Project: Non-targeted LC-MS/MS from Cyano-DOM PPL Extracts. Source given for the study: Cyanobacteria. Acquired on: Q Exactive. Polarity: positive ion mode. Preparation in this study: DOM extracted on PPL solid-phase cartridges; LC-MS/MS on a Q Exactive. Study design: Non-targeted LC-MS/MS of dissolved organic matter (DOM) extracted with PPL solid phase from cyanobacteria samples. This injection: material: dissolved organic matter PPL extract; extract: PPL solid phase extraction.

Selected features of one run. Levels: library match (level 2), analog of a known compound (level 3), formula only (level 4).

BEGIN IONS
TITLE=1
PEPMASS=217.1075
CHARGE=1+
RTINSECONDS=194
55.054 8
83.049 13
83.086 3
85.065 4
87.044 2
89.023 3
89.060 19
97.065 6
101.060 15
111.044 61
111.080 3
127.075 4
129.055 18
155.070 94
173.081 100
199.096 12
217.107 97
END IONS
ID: Composition C10H17O5+; not identified further.
Fragment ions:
217.107 C10H17O5+ precursor
199.096 C10H15O4+ (H2O lost)
173.081 C8H13O4+ (C2H4O lost)
155.070 C8H11O3+ (C2H6O2 lost)
129.055 C6H9O3+ (C4H8O2 lost)
127.075 C7H11O2+ (C3H6O3 lost)
111.044 C6H7O2+
101.060 C5H9O2+
97.065 C6H9O+
89.060 C4H9O2+
83.049 C5H7O+
55.054 C4H7+

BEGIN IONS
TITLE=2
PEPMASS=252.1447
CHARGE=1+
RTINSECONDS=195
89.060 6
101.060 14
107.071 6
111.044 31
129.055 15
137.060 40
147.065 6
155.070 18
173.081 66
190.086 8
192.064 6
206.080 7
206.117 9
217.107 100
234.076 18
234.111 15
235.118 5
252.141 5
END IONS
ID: Composition C10H22NO6+; not identified further.
Fragment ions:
252.141 C10H22NO6+ precursor
235.118 C10H19O6+ (NH3 lost)
217.107 C10H17O5+ (H2O + NH3 lost)
173.081 C8H13O4+ (C2H9NO2 lost)
155.070 C8H11O3+ (C2H11NO3 lost)
147.065 C6H11O4+
137.060 C8H9O2+
129.055 C6H9O3+
111.044 C6H7O2+
107.071 C4H11O3+
101.060 C5H9O2+
89.060 C4H9O2+

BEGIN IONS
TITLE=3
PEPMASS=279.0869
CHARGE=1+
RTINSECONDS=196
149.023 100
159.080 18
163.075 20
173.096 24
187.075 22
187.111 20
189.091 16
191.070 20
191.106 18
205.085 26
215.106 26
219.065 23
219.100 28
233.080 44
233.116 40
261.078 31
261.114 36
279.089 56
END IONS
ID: Composition C14H15O6+; not identified further.
Fragment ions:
279.089 C14H15O6+ precursor
233.080 C13H13O4+ (CH2O2 lost)
219.065 C12H11O4+ (C2H4O2 lost)
205.085 C12H13O3+ (C2H2O3 lost)
191.106 C12H15O2+ (C2O4 lost)
191.070 C11H11O3+ (C3H4O3 lost)
189.091 C12H13O2+ (C2H2O4 lost)
187.075 C12H11O2+ (C2H4O4 lost)
173.096 C12H13O+
163.075 C10H11O2+
159.080 C11H11O+
149.023 C8H5O3+

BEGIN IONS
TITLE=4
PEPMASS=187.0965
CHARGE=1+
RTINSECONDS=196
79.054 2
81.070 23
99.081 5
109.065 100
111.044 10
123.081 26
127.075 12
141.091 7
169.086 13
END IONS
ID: Likely formula C9H14O4 ([M+H]+, ion C9H15O4+).
Fragment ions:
169.086 C9H13O3+ (H2O lost)
141.091 C8H13O2+ (CH2O2 lost)
127.075 C7H11O2+ (C2H4O2 lost)
123.081 C8H11O+ (CH2O2 + H2O lost)
111.044 C6H7O2+ (C3H8O2 lost)
109.065 C7H9O+ (C2H6O3 lost)
99.081 C6H11O+ (C3H4O3 lost)
81.070 C6H9+

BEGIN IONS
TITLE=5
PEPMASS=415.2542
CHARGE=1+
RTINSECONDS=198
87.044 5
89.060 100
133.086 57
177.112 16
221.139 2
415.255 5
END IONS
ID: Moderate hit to Nonaethylene glycol, OCCOCCOCCOCCOCCOCCOCCOCCOCCO; C18H38O10 as [M+H]+. The formula is firmer than the structure.
Fragment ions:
415.255 C18H39O10+ precursor
221.139 C10H21O5+
177.112 C8H17O4+
133.086 C6H13O3+
89.060 C4H9O2+
87.044 C4H7O2+

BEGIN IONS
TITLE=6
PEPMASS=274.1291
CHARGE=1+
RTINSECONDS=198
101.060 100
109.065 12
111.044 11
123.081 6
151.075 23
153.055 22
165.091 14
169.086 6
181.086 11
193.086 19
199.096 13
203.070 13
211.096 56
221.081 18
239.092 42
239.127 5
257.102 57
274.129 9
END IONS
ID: Likely formula C12H16O6 ([M+NH4]+, ion C12H20NO6+).
Fragment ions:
274.129 C12H20NO6+ precursor
257.102 C12H17O6+ (NH3 lost)
239.092 C12H15O5+ (H2O + NH3 lost)
221.081 C12H13O4+ (2 H2O + NH3 lost)
211.096 C11H15O4+ (CH5NO2 lost)
203.070 C12H11O3+ (H9NO3 lost)
199.096 C10H15O4+ (C2H5NO2 lost)
193.086 C11H13O3+ (CH7NO3 lost)
181.086 C10H13O3+ (C2H7NO3 lost)
169.086 C9H13O3+
165.091 C10H13O2+
153.055 C8H9O3+
151.075 C9H11O2+
123.081 C8H11O+
111.044 C6H7O2+
109.065 C7H9O+
101.060 C5H9O2+

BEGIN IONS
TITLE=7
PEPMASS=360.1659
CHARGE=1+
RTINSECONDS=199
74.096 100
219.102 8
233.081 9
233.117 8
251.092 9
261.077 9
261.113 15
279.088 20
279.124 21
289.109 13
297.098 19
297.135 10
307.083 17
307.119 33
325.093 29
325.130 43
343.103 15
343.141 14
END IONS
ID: Composition C16H26NO8+; not identified further.
Fragment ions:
343.141 C16H23O8+ (NH3 lost)
325.130 C16H21O7+ (H2O + NH3 lost)
307.119 C16H19O6+ (2 H2O + NH3 lost)
297.135 C15H21O6+ (CH5NO2 lost)
297.098 C14H17O7+ (C2H9NO lost)
289.109 C16H17O5+ (H9NO3 lost)
279.124 C15H19O5+ (CH7NO3 lost)
279.088 C14H15O6+ (C2H11NO2 lost)
261.113 C15H17O4+ (CH9NO4 lost)
261.077 C14H13O5+ (C2H13NO3 lost)
251.092 C13H15O5+
233.117 C14H17O3+
233.081 C13H13O4+
219.102 C13H15O3+

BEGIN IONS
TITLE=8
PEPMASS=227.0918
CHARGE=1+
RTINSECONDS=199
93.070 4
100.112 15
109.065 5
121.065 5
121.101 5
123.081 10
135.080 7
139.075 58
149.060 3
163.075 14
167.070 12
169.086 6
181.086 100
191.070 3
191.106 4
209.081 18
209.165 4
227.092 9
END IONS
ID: Likely formula C11H14O5 ([M+H]+, ion C11H15O5+).
Fragment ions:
227.092 C11H15O5+ precursor
209.081 C11H13O4+ (H2O lost)
181.086 C10H13O3+ (CH2O2 lost)
169.086 C9H13O3+ (C2H2O2 lost)
167.070 C9H11O3+ (C2H4O2 lost)
163.075 C10H11O2+ (CH2O2 + H2O lost)
139.075 C8H11O2+ (C3H4O3 lost)
135.080 C9H11O+ (C2H4O4 lost)
123.081 C8H11O+
121.101 C9H13+
121.065 C8H9O+
109.065 C7H9O+

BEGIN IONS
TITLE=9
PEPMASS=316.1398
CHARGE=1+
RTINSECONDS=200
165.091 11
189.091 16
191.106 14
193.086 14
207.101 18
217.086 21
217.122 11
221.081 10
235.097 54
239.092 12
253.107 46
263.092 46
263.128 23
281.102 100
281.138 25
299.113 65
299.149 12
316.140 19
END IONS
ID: Likely formula C14H18O7 ([M+NH4]+, ion C14H22NO7+).
Fragment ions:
316.140 C14H22NO7+ precursor
299.113 C14H19O7+ (NH3 lost)
281.102 C14H17O6+ (H2O + NH3 lost)
263.092 C14H15O5+ (2 H2O + NH3 lost)
253.107 C13H17O5+ (CH5NO2 lost)
239.092 C12H15O5+ (C2H7NO2 lost)
235.097 C13H15O4+ (CH7NO3 lost)
221.081 C12H13O4+ (C2H9NO3 lost)
217.086 C13H13O3+ (CH9NO4 lost)
207.101 C12H15O3+
193.086 C11H13O3+
191.106 C12H15O2+
189.091 C12H13O2+
165.091 C10H13O2+

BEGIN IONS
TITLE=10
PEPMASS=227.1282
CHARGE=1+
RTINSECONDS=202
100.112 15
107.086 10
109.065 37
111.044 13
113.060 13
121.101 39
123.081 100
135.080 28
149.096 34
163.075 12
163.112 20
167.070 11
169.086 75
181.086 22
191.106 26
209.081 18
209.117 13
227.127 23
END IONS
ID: Composition C12H19O4+; not identified further.
Fragment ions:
227.127 C12H19O4+ precursor
209.117 C12H17O3+ (H2O lost)
191.106 C12H15O2+ (2 H2O lost)
181.086 C10H13O3+ (C2H6O lost)
169.086 C9H13O3+ (C3H6O lost)
167.070 C9H11O3+ (C3H8O lost)
163.112 C11H15O+ (CH2O2 + H2O lost)
163.075 C10H11O2+ (C2H8O2 lost)
149.096 C10H13O+ (C2H6O3 lost)
135.080 C9H11O+ (C3H8O3 lost)
123.081 C8H11O+
121.101 C9H13+
113.060 C6H9O2+
111.044 C6H7O2+
109.065 C7H9O+
107.086 C8H11+

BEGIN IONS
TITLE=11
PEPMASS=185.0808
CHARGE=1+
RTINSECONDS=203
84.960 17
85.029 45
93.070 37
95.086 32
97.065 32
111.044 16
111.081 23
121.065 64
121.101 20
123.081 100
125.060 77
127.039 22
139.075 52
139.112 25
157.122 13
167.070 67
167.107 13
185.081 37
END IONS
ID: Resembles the [M+H]+ spectrum of Hydroxyphenyllactic acid (O=C(O)C(O)Cc1ccc(O)cc1, m/z 183.0652); the precursor differs by +H2. Ion C9H13O4+, neutral C9H12O4. The formula is firmer than the structure.
Fragment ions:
185.081 C9H13O4+ precursor
167.070 C9H11O3+ (H2O lost)
139.075 C8H11O2+ (CH2O2 lost)
125.060 C7H9O2+ (C2H4O2 lost)
123.081 C8H11O+ (CH2O3 lost)
121.065 C8H9O+ (CH2O2 + H2O lost)
111.081 C7H11O+ (C2H2O3 lost)
97.065 C6H9O+ (C3H4O3 lost)
95.086 C7H11+ (C2H2O4 lost)
93.070 C7H9+ (C2H4O4 lost)
85.029 C4H5O2+

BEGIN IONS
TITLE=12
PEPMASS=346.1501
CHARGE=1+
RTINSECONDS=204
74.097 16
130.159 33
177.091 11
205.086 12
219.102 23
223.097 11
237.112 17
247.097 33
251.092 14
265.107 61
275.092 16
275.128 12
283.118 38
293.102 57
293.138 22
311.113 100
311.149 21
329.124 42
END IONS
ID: Composition C15H24NO8+; not identified further.
Fragment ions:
329.124 C15H21O8+ (NH3 lost)
311.113 C15H19O7+ (H2O + NH3 lost)
293.102 C15H17O6+ (2 H2O + NH3 lost)
283.118 C14H19O6+ (CH5NO2 lost)
275.092 C15H15O5+ (H9NO3 lost)
265.107 C14H17O5+ (CH7NO3 lost)
251.092 C13H15O5+ (C2H9NO3 lost)
247.097 C14H15O4+ (CH9NO4 lost)
237.112 C13H17O4+
223.097 C12H15O4+
219.102 C13H15O3+
205.086 C12H13O3+
177.091 C11H13O2+

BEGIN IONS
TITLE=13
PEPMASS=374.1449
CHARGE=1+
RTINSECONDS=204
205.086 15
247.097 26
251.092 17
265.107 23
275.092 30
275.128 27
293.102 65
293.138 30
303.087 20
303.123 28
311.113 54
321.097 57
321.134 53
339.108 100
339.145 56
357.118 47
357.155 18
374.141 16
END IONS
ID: Likely formula C16H20O9 ([M+NH4]+, ion C16H24NO9+).
Fragment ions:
374.141 C16H24NO9+ precursor
357.118 C16H21O9+ (NH3 lost)
339.108 C16H19O8+ (H2O + NH3 lost)
321.097 C16H17O7+ (2 H2O + NH3 lost)
311.113 C15H19O7+ (CH5NO2 lost)
303.087 C16H15O6+ (H9NO3 lost)
293.102 C15H17O6+ (CH7NO3 lost)
275.092 C15H15O5+ (CH9NO4 lost)
265.107 C14H17O5+
251.092 C13H15O5+
247.097 C14H15O4+
205.086 C12H13O3+

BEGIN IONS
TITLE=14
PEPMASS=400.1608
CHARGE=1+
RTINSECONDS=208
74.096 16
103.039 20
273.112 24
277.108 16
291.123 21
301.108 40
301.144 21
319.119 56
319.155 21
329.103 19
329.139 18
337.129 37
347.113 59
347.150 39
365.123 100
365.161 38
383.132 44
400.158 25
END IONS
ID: Likely formula C18H22O9 ([M+NH4]+, ion C18H26NO9+).
Fragment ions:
400.158 C18H26NO9+ precursor
383.132 C18H23O9+ (NH3 lost)
365.123 C18H21O8+ (H2O + NH3 lost)
347.113 C18H19O7+ (2 H2O + NH3 lost)
337.129 C17H21O7+ (CH5NO2 lost)
329.103 C18H17O6+ (H9NO3 lost)
319.119 C17H19O6+ (CH7NO3 lost)
301.108 C17H17O5+ (CH9NO4 lost)
291.123 C16H19O5+
277.108 C15H17O5+
273.112 C16H17O4+
103.039 C4H7O3+

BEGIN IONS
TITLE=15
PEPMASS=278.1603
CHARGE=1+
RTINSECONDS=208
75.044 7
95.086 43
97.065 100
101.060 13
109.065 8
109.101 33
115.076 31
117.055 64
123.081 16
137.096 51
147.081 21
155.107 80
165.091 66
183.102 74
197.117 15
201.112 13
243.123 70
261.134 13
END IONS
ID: Composition C12H24NO6+; not identified further.
Fragment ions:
261.134 C12H21O6+ (NH3 lost)
243.123 C12H19O5+ (H2O + NH3 lost)
201.112 C10H17O4+ (C2H7NO2 lost)
197.117 C11H17O3+ (CH7NO3 lost)
183.102 C10H15O3+ (C2H9NO3 lost)
165.091 C10H13O2+
155.107 C9H15O2+
147.081 C10H11O+
137.096 C9H13O+
123.081 C8H11O+
117.055 C5H9O3+
115.076 C6H11O2+
109.101 C8H13+
109.065 C7H9O+
101.060 C5H9O2+
97.065 C6H9O+
95.086 C7H11+
75.044 C3H7O2+

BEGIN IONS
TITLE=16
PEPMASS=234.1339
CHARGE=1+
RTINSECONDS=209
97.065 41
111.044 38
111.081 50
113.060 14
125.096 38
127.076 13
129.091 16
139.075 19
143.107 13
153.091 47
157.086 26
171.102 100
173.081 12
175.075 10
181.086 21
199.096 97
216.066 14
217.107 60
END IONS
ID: Composition C10H20NO5+; not identified further.
Fragment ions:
217.107 C10H17O5+ (NH3 lost)
199.096 C10H15O4+ (H2O + NH3 lost)
181.086 C10H13O3+ (2 H2O + NH3 lost)
173.081 C8H13O4+ (C2H7NO lost)
171.102 C9H15O3+ (CH5NO2 lost)
157.086 C8H13O3+ (C2H7NO2 lost)
153.091 C9H13O2+ (CH7NO3 lost)
143.107 C8H15O2+ (C2H5NO3 lost)
139.075 C8H11O2+ (C2H9NO3 lost)
129.091 C7H13O2+
127.076 C7H11O2+
125.096 C8H13O+
113.060 C6H9O2+
111.081 C7H11O+
111.044 C6H7O2+
97.065 C6H9O+

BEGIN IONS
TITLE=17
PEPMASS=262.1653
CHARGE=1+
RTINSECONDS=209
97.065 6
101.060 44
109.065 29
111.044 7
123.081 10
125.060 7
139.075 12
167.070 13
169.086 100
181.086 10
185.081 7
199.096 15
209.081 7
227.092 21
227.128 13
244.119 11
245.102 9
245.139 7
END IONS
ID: Likely formula C12H20O5 ([M+NH4]+, ion C12H24NO5+).
Fragment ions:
245.139 C12H21O5+ (NH3 lost)
227.128 C12H19O4+ (H2O + NH3 lost)
199.096 C10H15O4+ (C2H9NO lost)
185.081 C9H13O4+ (C3H11NO lost)
181.086 C10H13O3+ (C2H11NO2 lost)
169.086 C9H13O3+ (C3H11NO2 lost)
167.070 C9H11O3+ (C3H13NO2 lost)
139.075 C8H11O2+
125.060 C7H9O2+
123.081 C8H11O+
111.044 C6H7O2+
109.065 C7H9O+
101.060 C5H9O2+
97.065 C6H9O+

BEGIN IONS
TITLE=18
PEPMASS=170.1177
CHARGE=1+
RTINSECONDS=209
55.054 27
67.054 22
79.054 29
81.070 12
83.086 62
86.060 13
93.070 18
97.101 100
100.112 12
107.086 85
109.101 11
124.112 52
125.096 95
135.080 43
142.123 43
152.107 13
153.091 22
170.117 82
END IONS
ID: Composition C9H16NO2+; not identified further.
Fragment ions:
170.117 C9H16NO2+ precursor
153.091 C9H13O2+ (NH3 lost)
152.107 C9H14NO+ (H2O lost)
142.123 C8H16NO+ (CO lost)
135.080 C9H11O+ (H2O + NH3 lost)
125.096 C8H13O+ (CH3NO lost)
124.112 C8H14N+ (CH2O2 lost)
109.101 C8H13+ (CH3NO2 lost)
107.086 C8H11+ (CH5NO2 lost)
100.112 C6H14N+ (C3H2O2 lost)
97.101 C7H13+ (C2H3NO2 lost)
93.070 C7H9+ (C2H7NO2 lost)
86.060 C4H8NO+ (C5H8O lost)
83.086 C6H11+ (C3H5NO2 lost)
81.070 C6H9+ (C3H7NO2 lost)
79.054 C6H7+ (C3H9NO2 lost)
67.054 C5H7+
55.054 C4H7+

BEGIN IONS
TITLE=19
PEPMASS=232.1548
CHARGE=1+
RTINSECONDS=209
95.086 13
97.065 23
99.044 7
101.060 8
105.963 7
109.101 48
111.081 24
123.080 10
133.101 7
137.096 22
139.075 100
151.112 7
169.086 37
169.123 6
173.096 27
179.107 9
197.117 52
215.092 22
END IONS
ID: Composition C11H22NO4+; not identified further.
Fragment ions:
197.117 C11H17O3+ (H2O + NH3 lost)
179.107 C11H15O2+ (2 H2O + NH3 lost)
169.123 C10H17O2+ (CH5NO2 lost)
169.086 C9H13O3+ (C2H9NO lost)
151.112 C10H15O+ (CH7NO3 lost)
139.075 C8H11O2+ (C3H11NO2 lost)
137.096 C9H13O+ (C2H9NO3 lost)
133.101 C10H13+ (CH9NO4 lost)
123.080 C8H11O+
111.081 C7H11O+
109.101 C8H13+
101.060 C5H9O2+
99.044 C5H7O2+
97.065 C6H9O+
95.086 C7H11+

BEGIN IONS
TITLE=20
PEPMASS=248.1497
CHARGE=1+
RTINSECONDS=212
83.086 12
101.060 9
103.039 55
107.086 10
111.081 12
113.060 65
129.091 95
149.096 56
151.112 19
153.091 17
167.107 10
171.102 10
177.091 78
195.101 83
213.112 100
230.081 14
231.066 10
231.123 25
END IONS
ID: Composition C11H22NO5+; not identified further.
Fragment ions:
231.123 C11H19O5+ (NH3 lost)
213.112 C11H17O4+ (H2O + NH3 lost)
195.101 C11H15O3+ (2 H2O + NH3 lost)
177.091 C11H13O2+ (H9NO3 lost)
171.102 C9H15O3+ (C2H7NO2 lost)
167.107 C10H15O2+ (CH7NO3 lost)
153.091 C9H13O2+ (C2H9NO3 lost)
151.112 C10H15O+ (CH7NO4 lost)
149.096 C10H13O+ (CH9NO4 lost)
129.091 C7H13O2+
113.060 C6H9O2+
111.081 C7H11O+
107.086 C8H11+
103.039 C4H7O3+
101.060 C5H9O2+
83.086 C6H11+

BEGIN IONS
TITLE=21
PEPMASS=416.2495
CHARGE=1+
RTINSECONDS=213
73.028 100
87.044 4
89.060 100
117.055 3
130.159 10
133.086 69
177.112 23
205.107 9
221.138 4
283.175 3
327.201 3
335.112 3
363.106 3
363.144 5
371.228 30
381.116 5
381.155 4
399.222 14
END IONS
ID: Likely formula C17H34O10 ([M+NH4]+, ion C17H38NO10+).
Fragment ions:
399.222 C17H35O10+ (NH3 lost)
371.228 C16H35O9+ (CH3NO lost)
205.107 C9H17O5+
177.112 C8H17O4+
133.086 C6H13O3+
89.060 C4H9O2+
87.044 C4H7O2+
73.028 C3H5O2+
Possible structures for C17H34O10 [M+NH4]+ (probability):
7% O=C(O)CCOCCOCCOCCOCCOCCOCCOCCO
6% O=COCCOCCOCCOCCOCCOCCOCCOCCO (in silico)
87% none of these

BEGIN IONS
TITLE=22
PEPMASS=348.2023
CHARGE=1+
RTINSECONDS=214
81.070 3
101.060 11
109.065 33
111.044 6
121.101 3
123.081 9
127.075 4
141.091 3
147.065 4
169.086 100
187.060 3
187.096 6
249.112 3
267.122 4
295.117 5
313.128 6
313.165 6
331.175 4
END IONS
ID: Likely formula C16H26O7 ([M+NH4]+, ion C16H30NO7+).
Fragment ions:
331.175 C16H27O7+ (NH3 lost)
313.165 C16H25O6+ (H2O + NH3 lost)
187.096 C9H15O4+
169.086 C9H13O3+
127.075 C7H11O2+
123.081 C8H11O+
111.044 C6H7O2+
109.065 C7H9O+
101.060 C5H9O2+

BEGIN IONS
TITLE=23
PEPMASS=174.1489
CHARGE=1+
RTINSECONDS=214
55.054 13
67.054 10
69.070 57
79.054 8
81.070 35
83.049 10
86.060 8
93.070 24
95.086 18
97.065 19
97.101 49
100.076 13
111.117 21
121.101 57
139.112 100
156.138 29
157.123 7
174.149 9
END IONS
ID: Composition C9H20NO2+; not identified further.
Fragment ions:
174.149 C9H20NO2+ precursor
157.123 C9H17O2+ (NH3 lost)
156.138 C9H18NO+ (H2O lost)
139.112 C9H15O+ (H2O + NH3 lost)
121.101 C9H13+ (2 H2O + NH3 lost)
111.117 C8H15+ (CH5NO2 lost)
100.076 C5H10NO+ (C4H10O lost)
97.101 C7H13+ (C2H7NO2 lost)
97.065 C6H9O+ (C3H11NO lost)
95.086 C7H11+ (C2H9NO2 lost)
93.070 C7H9+ (C2H11NO2 lost)
86.060 C4H8NO+ (C5H12O lost)
83.049 C5H7O+ (C4H13NO lost)
81.070 C6H9+ (C3H11NO2 lost)
79.054 C6H7+ (C3H13NO2 lost)
69.070 C5H9+
67.054 C5H7+
55.054 C4H7+

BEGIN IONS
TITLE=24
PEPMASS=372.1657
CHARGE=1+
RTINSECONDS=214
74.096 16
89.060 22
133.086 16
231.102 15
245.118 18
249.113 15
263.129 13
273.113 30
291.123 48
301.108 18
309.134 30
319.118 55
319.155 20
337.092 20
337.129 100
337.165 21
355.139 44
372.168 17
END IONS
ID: Likely formula C17H22O8 ([M+NH4]+, ion C17H26NO8+).
Fragment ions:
372.168 C17H26NO8+ precursor
355.139 C17H23O8+ (NH3 lost)
337.129 C17H21O7+ (H2O + NH3 lost)
319.118 C17H19O6+ (2 H2O + NH3 lost)
309.134 C16H21O6+ (CH5NO2 lost)
301.108 C17H17O5+ (H9NO3 lost)
291.123 C16H19O5+ (CH7NO3 lost)
273.113 C16H17O4+ (CH9NO4 lost)
263.129 C15H19O4+
249.113 C14H17O4+
245.118 C15H17O3+
231.102 C14H15O3+
133.086 C6H13O3+
89.060 C4H9O2+

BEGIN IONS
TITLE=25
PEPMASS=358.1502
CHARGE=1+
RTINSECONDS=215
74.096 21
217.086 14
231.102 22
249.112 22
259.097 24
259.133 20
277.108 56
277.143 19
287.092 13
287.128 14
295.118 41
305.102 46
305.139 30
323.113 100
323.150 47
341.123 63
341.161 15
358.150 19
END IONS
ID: Composition C16H24NO8+; not identified further.
Fragment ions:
358.150 C16H24NO8+ precursor
341.123 C16H21O8+ (NH3 lost)
323.113 C16H19O7+ (H2O + NH3 lost)
305.102 C16H17O6+ (2 H2O + NH3 lost)
295.118 C15H19O6+ (CH5NO2 lost)
287.092 C16H15O5+ (H9NO3 lost)
277.108 C15H17O5+ (CH7NO3 lost)
259.097 C15H15O4+ (CH9NO4 lost)
249.112 C14H17O4+
231.102 C14H15O3+
217.086 C13H13O3+

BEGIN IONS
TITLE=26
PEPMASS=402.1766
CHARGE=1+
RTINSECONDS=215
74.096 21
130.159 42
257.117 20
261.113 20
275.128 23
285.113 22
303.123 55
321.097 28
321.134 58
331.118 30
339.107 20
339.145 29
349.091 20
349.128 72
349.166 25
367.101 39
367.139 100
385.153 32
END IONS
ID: Composition C18H28NO9+; not identified further.
Fragment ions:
367.139 C18H23O8+ (H2O + NH3 lost)
349.128 C18H21O7+ (2 H2O + NH3 lost)
339.145 C17H23O7+ (CH5NO2 lost)
339.107 C16H19O8+ (C2H9NO lost)
331.118 C18H19O6+ (H9NO3 lost)
321.134 C17H21O6+ (CH7NO3 lost)
321.097 C16H17O7+ (C2H11NO2 lost)
303.123 C17H19O5+ (CH9NO4 lost)
285.113 C17H17O4+
275.128 C16H19O4+
261.113 C15H17O4+
257.117 C16H17O3+

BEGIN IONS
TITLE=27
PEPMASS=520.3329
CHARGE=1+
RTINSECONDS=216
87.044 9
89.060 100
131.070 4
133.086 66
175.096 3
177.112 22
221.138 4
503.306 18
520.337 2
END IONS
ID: undecaethylene glycol, C22H46O12, [M+NH4]+, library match (level 2). SMILES C(COCCO)OCCOCCOCCOCCOCCOCCOCCOCCOCCO.
Fragment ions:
520.337 C22H50NO12+ precursor
503.306 C22H47O12+ (NH3 lost)
221.138 C10H21O5+ (piece *CCOCCOCCOCCOCCO)
177.112 C8H17O4+ (piece *CCOCCOCCOCCO)
175.096 C8H15O4+
133.086 C6H13O3+ (piece *CCOCCOCCO)
131.070 C6H11O3+
89.060 C4H9O2+ (piece *CCOCCO)
87.044 C4H7O2+

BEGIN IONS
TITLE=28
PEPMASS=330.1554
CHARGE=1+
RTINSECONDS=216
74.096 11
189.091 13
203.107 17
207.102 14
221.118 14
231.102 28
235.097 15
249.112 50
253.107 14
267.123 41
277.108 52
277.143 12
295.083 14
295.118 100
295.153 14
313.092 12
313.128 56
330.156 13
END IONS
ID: Likely formula C15H20O7 ([M+NH4]+, ion C15H24NO7+).
Fragment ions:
330.156 C15H24NO7+ precursor
313.128 C15H21O7+ (NH3 lost)
295.118 C15H19O6+ (H2O + NH3 lost)
277.108 C15H17O5+ (2 H2O + NH3 lost)
267.123 C14H19O5+ (CH5NO2 lost)
253.107 C13H17O5+ (C2H7NO2 lost)
249.112 C14H17O4+ (CH7NO3 lost)
235.097 C13H15O4+ (C2H9NO3 lost)
231.102 C14H15O3+ (CH9NO4 lost)
221.118 C13H17O3+
207.102 C12H15O3+
203.107 C13H15O2+
189.091 C12H13O2+

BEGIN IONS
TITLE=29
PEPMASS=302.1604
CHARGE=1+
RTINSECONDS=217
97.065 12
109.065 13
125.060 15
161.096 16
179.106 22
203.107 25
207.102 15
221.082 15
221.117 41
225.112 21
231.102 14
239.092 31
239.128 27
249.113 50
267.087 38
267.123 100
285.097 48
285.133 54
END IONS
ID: Likely formula C14H20O6 ([M+NH4]+, ion C14H24NO6+).
Fragment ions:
285.133 C14H21O6+ (NH3 lost)
267.123 C14H19O5+ (H2O + NH3 lost)
249.113 C14H17O4+ (2 H2O + NH3 lost)
239.128 C13H19O4+ (CH5NO2 lost)
239.092 C12H15O5+ (C2H9NO lost)
231.102 C14H15O3+ (H9NO3 lost)
225.112 C12H17O4+ (C2H7NO2 lost)
221.117 C13H17O3+ (CH7NO3 lost)
221.082 C12H13O4+ (C2H11NO2 lost)
207.102 C12H15O3+ (C2H9NO3 lost)
203.107 C13H15O2+ (CH9NO4 lost)
179.106 C11H15O2+
161.096 C11H13O+
125.060 C7H9O2+
109.065 C7H9O+
97.065 C6H9O+
